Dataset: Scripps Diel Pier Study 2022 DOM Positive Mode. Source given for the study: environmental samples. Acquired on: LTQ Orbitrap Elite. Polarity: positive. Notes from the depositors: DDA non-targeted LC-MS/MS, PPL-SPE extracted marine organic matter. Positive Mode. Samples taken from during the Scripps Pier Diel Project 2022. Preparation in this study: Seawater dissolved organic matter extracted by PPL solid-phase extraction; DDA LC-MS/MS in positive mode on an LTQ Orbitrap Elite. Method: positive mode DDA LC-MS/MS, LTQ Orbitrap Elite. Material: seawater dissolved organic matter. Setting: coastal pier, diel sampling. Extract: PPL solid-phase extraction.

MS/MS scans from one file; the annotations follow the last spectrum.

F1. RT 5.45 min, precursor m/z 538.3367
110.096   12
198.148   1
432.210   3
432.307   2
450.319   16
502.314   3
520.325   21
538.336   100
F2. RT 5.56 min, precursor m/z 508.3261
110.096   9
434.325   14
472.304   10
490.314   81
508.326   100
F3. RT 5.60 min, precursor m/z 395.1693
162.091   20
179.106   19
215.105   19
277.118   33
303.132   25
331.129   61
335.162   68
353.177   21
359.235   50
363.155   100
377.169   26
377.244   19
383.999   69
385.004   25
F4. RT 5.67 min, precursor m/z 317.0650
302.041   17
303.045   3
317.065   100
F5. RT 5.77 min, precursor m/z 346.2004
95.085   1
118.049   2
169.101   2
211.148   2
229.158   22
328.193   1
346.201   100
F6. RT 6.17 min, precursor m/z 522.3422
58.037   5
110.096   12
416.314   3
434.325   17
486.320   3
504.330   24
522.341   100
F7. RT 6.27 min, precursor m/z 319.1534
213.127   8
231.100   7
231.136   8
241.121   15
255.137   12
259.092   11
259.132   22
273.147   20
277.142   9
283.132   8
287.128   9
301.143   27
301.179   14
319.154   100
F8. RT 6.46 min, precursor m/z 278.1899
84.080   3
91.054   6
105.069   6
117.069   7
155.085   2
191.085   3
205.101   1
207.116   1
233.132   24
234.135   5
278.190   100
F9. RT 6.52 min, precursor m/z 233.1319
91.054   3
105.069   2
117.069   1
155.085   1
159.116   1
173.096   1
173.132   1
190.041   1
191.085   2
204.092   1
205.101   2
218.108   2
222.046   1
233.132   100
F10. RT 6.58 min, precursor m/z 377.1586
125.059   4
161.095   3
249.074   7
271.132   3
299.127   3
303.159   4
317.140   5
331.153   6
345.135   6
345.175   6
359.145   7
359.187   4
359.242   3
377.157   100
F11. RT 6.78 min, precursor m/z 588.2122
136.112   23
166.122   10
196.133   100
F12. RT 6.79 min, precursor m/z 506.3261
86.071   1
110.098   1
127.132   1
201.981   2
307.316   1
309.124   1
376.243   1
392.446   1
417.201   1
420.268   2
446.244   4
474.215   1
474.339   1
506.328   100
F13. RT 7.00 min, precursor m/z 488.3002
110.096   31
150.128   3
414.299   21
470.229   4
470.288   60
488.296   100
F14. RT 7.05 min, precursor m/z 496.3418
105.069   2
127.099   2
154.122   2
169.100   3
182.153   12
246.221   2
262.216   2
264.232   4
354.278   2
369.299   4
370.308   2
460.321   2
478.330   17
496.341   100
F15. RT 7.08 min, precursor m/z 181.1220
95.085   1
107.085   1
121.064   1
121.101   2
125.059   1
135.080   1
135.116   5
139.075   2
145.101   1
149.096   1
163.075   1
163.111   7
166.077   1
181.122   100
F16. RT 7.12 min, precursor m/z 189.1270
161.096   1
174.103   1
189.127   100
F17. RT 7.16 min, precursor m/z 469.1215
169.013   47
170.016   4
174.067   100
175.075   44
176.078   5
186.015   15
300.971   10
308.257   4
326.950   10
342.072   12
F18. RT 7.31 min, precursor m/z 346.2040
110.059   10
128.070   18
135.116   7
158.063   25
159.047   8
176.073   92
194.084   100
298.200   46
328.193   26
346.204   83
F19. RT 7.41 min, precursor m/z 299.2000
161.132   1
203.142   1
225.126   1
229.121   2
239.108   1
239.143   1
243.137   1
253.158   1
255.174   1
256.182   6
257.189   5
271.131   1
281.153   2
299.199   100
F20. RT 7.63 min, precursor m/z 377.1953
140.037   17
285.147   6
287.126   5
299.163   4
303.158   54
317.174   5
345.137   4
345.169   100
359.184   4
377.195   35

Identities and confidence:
F1 (538.3367): Composition C29H48NO8+; not identified further. Likely class: Steroids and steroid derivatives.
Assigned peaks: 538.336 C29H48NO8+ (precursor) | 520.325 C29H46NO7+ (H2O lost) | 502.314 C29H44NO6+ (2 H2O lost) | 450.319 C26H44NO5+ (C3H4O3 lost) | 432.307 C26H42NO4+ (C3H6O4 lost) | 198.148 C11H20NO2+ | 110.096 C7H12N+
F2 (508.3261): Composition C28H46NO7+; not identified further. Confidence 1.00.
Assigned peaks: 508.326 C28H46NO7+ (precursor) | 490.314 C28H44NO6+ (H2O lost) | 472.304 C28H42NO5+ (2 H2O lost) | 434.325 C26H44NO4+ (C2H2O3 lost) | 110.096 C7H12N+
F3 (395.1693): Not annotated.
F4 (317.0650): Composition C16H13O7+; not identified further. Likely class: Flavonoids. Confidence 1.00.
Assigned peaks: 317.065 C16H13O7+ (precursor) | 302.041 C15H10O7+•
F5 (346.2004): Composition C20H28NO4+; not identified further. Confidence 1.00.
Assigned peaks: 346.201 C20H28NO4+ (precursor) | 229.158 C16H21O+ (C4H7NO3 lost) | 211.148 C16H19+ (C4H9NO4 lost) | 169.101 C13H13+ (C7H15NO4 lost) | 118.049 C4H8NO3+ | 95.085 C7H11+
F6 (522.3422): Tentative composition C29H48NO7+.
Assigned peaks: 522.341 C29H48NO7+ (precursor) | 504.330 C29H46NO6+ (H2O lost) | 486.320 C29H44NO5+ (2 H2O lost) | 434.325 C26H44NO4+ (C3H4O3 lost) | 416.314 C26H42NO3+ (C3H6O4 lost) | 110.096 C7H12N+
F7 (319.1534): Likely formula C18H22O5 ([M+H]+, ion C18H23O5+). Confidence 0.88.
Assigned peaks: 319.154 C18H23O5+ (precursor) | 301.143 C18H21O4+ (H2O lost) | 283.132 C18H19O3+ (2 H2O lost) | 277.142 C16H21O4+ (C2H2O lost) | 273.147 C17H21O3+ (CH2O2 lost) | 259.132 C16H19O3+ (C2H4O2 lost) | 255.137 C17H19O2+ (CH2O2 + H2O lost) | 241.121 C16H17O2+ (C2H6O3 lost) | 231.136 C15H19O2+ (C3H4O3 lost) | 231.100 C14H15O3+ (C4H8O2 lost) | 213.127 C15H17O+ (C3H6O4 lost)
F8 (278.1899): Putatively Amitriptyline (C20H23N, [M+H]+): CN(C)CCC=C1c2ccccc2CCc2ccccc21. Compound class: Benzenoids > Dibenzocycloheptenes.
Assigned peaks: 278.190 C20H24N+ (precursor) | 233.132 C18H17+ (C2H7N lost) | 205.101 C16H13+ (piece *C=C1c2ccccc2CCc2ccccc21) | 191.085 C15H11+ (C5H13N lost) | 155.085 C12H11+ (C8H13N lost) | 117.069 C9H9+ (C11H15N lost) | 105.069 C8H9+ (C12H15N lost) | 91.054 C7H7+ benzyl/tropylium | 84.080 C5H10N+ (C15H14 lost)
F9 (233.1319): Composition C18H17+; not identified further.
Assigned peaks: 233.132 C18H17+ (precursor) | 218.108 C17H14+• | 205.101 C16H13+ (C2H4 lost) | 204.092 C16H12+• | 191.085 C15H11+ (C3H6 lost) | 155.085 C12H11+ (C6H6 lost) | 117.069 C9H9+ (C9H8 lost) | 105.069 C8H9+ (C10H8 lost) | 91.054 C7H7+ (C11H10 lost)
F10 (377.1586): Composition C20H25O7+; not identified further. Confidence 0.99.
Assigned peaks: 377.157 C20H25O7+ (precursor) | 331.153 C19H23O5+ (CH2O2 lost) | 299.127 C18H19O4+ (C2H6O3 lost) | 271.132 C17H19O3+ (C3H6O4 lost) | 249.074 C13H13O5+ (C7H12O2 lost) | 161.095 C11H13O+ | 125.059 C7H9O2+
F11 (588.2122): The ion is best explained as C22H38NO17+.
Assigned peaks: 196.133 C11H18NO2+ | 166.122 C10H16NO+ | 136.112 C9H14N+
F12 (506.3261): Not annotated.
F13 (488.3002): Composition C28H42NO6+; not identified further.
Assigned peaks: 488.296 C28H42NO6+ (precursor) | 470.288 C28H40NO5+ (H2O lost) | 414.299 C26H40NO3+ (C2H2O3 lost) | 110.096 C7H12N+
F14 (496.3418): Composition C31H46NO4+; not identified further.
Assigned peaks: 496.341 C31H46NO4+ (precursor) | 478.330 C31H44NO3+ (H2O lost) | 460.321 C31H42NO2+ (2 H2O lost) | 370.308 C25H40NO+ (C6H6O3 lost) | 369.299 C22H41O4+ (C9H5N lost) | 354.278 C24H36NO+ (C7H10O3 lost) | 264.232 C17H30NO+ | 262.216 C17H28NO+ | 246.221 C17H28N+ | 182.153 C11H20NO+ | 169.100 C13H13+ | 154.122 C9H16NO+ | 105.069 C8H9+
F15 (181.1220): Composition C11H17O2+; not identified further. Confidence 1.00.
Structure candidates for C11H16O2 [M+H]+, most likely first: Dihydroactinidiolide, CC1(C)CCCC2(C)OC(=O)C=C12 (44%) | 4,4-dimethyl-2-(2-oxopropyl)cyclohex-2-en-1-one, CC(=O)CC1=CC(C)(C)CCC1=O (3%) | not listed (53%)
Assigned peaks: 181.122 C11H17O2+ (precursor) | 163.111 C11H15O+ (H2O lost) | 149.096 C10H13O+ (CH4O lost) | 145.101 C11H13+ (2 H2O lost) | 139.075 C8H11O2+ (C3H6 lost) | 135.116 C10H15+ (CH2O2 lost) | 135.080 C9H11O+ (C2H6O lost) | 125.059 C7H9O2+ (C4H8 lost) | 121.101 C9H13+ (C2H4O2 lost) | 121.064 C8H9O+ (C3H8O lost) | 107.085 C8H11+ (C3H6O2 lost) | 95.085 C7H11+ (C4H6O2 lost)
F16 (189.1270): Composition C13H17O+; not identified further.
Assigned peaks: 189.127 C13H17O+ (precursor) | 174.103 C12H14O+• | 161.096 C11H13O+ (C2H4 lost)
F17 (469.1215): No annotation.
F18 (346.2040): Tentative composition C17H32NO4S+. Confidence 0.87.
Assigned peaks: 346.204 C17H32NO4S+ (precursor) | 328.193 C17H30NO3S+ (H2O lost) | 298.200 C16H28NO4+ (CH4S lost) | 194.084 C7H16NO3S+ (C10H16O lost) | 176.073 C7H14NO2S+ (C10H18O2 lost) | 159.047 C7H11O2S+ (C10H21NO2 lost) | 158.063 C7H12NOS+ (C10H20O3 lost) | 135.116 C10H15+ | 128.070 C6H10NO2+ | 110.059 C6H8NO+
F19 (299.2000): Composition C20H27O2+; not identified further.
Assigned peaks: 299.199 C20H27O2+ (precursor) | 257.189 C18H25O+ (C2H2O lost) | 256.182 C18H24O+• | 255.174 C18H23O+ (C2H4O lost) | 253.158 C18H21O+ (C2H6O lost) | 243.137 C16H19O2+ (C4H8 lost) | 229.121 C15H17O2+ (C5H10 lost) | 225.126 C16H17O+ (C4H10O lost) | 203.142 C14H19O+ (C6H8O lost) | 161.132 C12H17+ (C8H10O2 lost)
F20 (377.1953): Likely formula C21H28O6 ([M+H]+, ion C21H29O6+). Confidence 0.99.
Assigned peaks: 377.195 C21H29O6+ (precursor) | 359.184 C21H27O5+ (H2O lost) | 345.169 C20H25O5+ (CH4O lost) | 317.174 C19H25O4+ (C2H4O2 lost) | 303.158 C18H23O4+ (C3H6O2 lost) | 299.163 C19H23O3+ (C2H6O3 lost) | 287.126 C17H19O4+ (C4H10O2 lost) | 285.147 C18H21O3+ (C3H8O3 lost)
